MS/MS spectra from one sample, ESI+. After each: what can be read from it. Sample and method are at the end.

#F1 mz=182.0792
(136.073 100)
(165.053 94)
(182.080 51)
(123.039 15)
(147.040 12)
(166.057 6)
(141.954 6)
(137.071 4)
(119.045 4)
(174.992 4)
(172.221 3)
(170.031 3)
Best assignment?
Level 2: Tyrosine | C9H11NO3 | [M+H]+ | NC(Cc1ccc(O)cc1)C(=O)O. Retention 22 s.
Peaks: 165.053 = C9H9O3+; 182.080 = precursor

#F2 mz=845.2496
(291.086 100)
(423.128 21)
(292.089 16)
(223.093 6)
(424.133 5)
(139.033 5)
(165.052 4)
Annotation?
The ion is C40H45O20+. Retention 127 s.
Peaks: 223.093 = C12H15O4+; 291.086 = C15H15O6+
Chance of each structure for C20H22O10 [2M+H]+: Oc1ccc(C2Oc3cc(OC4OCC(O)C(O)C4O)cc(O)c3CC2O)cc1O 30%; OCC1OC(Oc2cc(O)c3c(c2)OC(c2ccc(O)c(O)c2)C(O)C3)C(O)C1O 8%; other 62%

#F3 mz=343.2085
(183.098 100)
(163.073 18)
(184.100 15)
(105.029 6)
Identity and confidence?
The ion is C16H32NaO6+. Retention 93 s.
Peaks: 183.098 = C8H16NaO3+

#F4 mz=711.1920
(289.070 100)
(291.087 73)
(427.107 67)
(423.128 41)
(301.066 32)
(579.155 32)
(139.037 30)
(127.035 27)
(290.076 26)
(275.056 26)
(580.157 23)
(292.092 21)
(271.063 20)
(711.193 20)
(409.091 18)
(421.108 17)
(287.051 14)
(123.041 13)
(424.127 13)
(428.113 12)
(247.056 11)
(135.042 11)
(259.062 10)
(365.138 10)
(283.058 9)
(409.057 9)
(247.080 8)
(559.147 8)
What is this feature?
Ion C35H35O16+, likely [M+H]+ of C35H34O16; structure open. Retention 128 s.
Peaks: 135.042 = C8H7O2+; 139.037 = C7H7O3+; 247.080 = C10H15O7+; 259.062 = C14H11O5+; 271.063 = C8H15O10+; 275.056 = C14H11O6+; 283.058 = C16H11O5+; 287.051 = C15H11O6+; 289.070 = C15H13O6+; 291.087 = C15H15O6+; 365.138 = C22H21O5+; 409.091 = C22H17O8+; 427.107 = C15H23O14+; 559.147 = C27H27O13+; 711.193 = precursor
Chance of each structure for C35H34O16 [M+H]+: Oc1cc(O)c2c(c1)OC(c1ccc(O)c(O)c1)C(OC1OCC(O)C(O)C1O)C2c1c(O)cc(O)c2c1OC(c1ccc(O)c(O)c1)C(O)C2 (in silico) 9%; Oc1cc(O)c2c(c1)OC(c1ccc(O)c(O)c1)C(O)C2c1c(OC2OCC(O)C(O)C2O)cc(O)c2c1OC(c1ccc(O)c(O)c1)C(O)C2 7%; other 84%

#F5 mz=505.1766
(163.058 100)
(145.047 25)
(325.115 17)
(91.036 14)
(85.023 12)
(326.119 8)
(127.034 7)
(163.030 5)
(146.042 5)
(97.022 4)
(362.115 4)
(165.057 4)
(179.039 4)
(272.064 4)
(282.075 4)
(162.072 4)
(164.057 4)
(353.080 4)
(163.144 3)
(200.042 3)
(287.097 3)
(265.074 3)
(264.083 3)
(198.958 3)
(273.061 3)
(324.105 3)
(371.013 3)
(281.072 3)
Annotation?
Ion C18H33O16+, likely [M+H]+ of C18H32O16; structure open. Retention 17 s.
Peaks: 163.058 = C6H11O5+

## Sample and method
Organism or sample type: Homo sapiens
Acquired on: maXis
Sample: material: skin; clinical group: healthy
Title: DrugMetabolism
Accession: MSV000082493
